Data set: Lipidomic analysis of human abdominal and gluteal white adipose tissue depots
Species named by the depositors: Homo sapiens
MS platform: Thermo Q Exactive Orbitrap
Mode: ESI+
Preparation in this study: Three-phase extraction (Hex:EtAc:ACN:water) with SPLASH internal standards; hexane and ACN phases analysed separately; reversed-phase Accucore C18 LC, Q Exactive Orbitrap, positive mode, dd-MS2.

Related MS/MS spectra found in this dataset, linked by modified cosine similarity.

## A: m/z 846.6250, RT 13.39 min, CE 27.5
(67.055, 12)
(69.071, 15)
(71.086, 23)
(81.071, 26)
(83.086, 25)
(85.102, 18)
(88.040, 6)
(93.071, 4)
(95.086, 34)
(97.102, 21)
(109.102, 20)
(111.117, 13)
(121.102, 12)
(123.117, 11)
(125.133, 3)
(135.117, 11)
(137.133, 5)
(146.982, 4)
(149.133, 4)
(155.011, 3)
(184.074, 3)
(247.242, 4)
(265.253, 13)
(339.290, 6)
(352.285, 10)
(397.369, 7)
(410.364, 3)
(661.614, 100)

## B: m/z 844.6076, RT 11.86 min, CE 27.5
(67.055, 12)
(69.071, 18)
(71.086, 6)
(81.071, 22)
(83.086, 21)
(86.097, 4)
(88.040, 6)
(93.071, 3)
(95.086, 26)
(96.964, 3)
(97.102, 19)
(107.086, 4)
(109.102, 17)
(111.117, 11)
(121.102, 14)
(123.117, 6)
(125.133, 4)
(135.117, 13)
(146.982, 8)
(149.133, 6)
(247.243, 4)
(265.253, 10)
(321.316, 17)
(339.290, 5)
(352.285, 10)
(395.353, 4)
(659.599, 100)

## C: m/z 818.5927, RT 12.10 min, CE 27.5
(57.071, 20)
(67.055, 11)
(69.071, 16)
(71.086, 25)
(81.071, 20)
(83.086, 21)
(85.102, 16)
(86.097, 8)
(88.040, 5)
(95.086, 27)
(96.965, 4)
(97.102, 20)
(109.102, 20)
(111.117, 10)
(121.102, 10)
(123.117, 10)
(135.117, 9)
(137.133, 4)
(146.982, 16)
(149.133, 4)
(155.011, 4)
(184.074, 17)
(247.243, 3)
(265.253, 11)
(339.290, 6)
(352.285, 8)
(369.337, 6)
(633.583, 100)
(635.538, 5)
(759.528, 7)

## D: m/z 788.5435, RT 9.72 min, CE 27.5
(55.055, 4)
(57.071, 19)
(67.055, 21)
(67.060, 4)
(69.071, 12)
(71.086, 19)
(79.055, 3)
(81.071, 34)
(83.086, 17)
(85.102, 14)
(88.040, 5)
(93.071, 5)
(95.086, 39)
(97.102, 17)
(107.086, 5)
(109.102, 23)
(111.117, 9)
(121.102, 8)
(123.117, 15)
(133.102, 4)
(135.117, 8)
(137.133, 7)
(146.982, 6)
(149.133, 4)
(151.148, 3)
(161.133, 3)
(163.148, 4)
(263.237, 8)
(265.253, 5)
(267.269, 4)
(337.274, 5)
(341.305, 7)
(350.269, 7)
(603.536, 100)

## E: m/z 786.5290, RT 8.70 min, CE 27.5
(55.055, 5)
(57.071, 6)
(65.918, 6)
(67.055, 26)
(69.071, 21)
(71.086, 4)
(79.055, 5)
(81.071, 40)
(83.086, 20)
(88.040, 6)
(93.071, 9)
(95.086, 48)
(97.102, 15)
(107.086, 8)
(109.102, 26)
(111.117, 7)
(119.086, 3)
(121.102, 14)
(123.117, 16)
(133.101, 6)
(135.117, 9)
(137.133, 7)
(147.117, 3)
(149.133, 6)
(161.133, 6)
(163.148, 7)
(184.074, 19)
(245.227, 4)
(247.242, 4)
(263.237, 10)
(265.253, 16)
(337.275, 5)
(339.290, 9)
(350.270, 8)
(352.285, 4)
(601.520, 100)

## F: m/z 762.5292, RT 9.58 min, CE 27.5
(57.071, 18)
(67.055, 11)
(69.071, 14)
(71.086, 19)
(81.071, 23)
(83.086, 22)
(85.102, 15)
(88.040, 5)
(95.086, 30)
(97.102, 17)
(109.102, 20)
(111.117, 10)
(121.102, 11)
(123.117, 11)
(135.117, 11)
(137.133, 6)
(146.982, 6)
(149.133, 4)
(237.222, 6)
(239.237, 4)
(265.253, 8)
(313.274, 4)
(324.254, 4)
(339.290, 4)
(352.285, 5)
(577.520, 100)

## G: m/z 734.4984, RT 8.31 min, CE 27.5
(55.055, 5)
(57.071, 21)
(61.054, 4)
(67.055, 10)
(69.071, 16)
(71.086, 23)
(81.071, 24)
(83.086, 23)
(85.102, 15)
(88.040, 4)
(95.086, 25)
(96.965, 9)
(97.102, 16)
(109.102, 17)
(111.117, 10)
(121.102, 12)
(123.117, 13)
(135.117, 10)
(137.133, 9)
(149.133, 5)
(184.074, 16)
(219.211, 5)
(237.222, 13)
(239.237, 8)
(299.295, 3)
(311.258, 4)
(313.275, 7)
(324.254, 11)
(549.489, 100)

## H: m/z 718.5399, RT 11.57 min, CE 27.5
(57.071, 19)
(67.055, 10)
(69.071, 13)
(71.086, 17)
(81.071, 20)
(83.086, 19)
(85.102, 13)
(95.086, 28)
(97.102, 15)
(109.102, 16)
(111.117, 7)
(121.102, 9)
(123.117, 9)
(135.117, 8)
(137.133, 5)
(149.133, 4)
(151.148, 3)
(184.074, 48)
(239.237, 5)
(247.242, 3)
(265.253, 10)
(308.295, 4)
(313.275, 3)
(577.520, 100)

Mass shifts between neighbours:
B = E +C4H10 (58.079)
A = B +H2 (2.017)
B = C +C2H2 (26.015)
D = E +H2 (2.014)
A = F +C6H12 (84.096)
C = G +C6H12 (84.094)
F = H +CO2 (43.989)

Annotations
B: C46H87NO10P+; most likely C46H86NO10P as [M+H]+. No structure assigned. Class: Glycerophospholipids. Confidence 0.96.
E: Lipid: PS 36:3 (C42H76NO10P, [M+H]+). Only the total of carbons and double bonds is known.
A: C46H89NO10P+; most likely C46H88NO10P as [M+H]+. No structure assigned. Class: Glycerophospholipids.
C: C44H85NO10P+; most likely C44H84NO10P as [M+H]+. No structure assigned. Class: Glycerophospholipids.
D: Composition C42H79NO10P+; not identified further. Class: Glycerophospholipids. Confidence 0.98.
F: Assigned ions: 577.520 C37H69O4+, 95.086 C7H11+, 81.071 C6H9+. Composition C40H77NO10P+; not identified further. Class: Glycerophospholipids. Confidence 1.00.
G: Assigned ions: 549.489 C35H65O4+, 95.086 C7H11+. phosphatidylserine; PS 32:1; C38H72NO10P; [M+H]+.
H: Composition C39H77NO8P+; not identified further. Class: Glycerophospholipids.
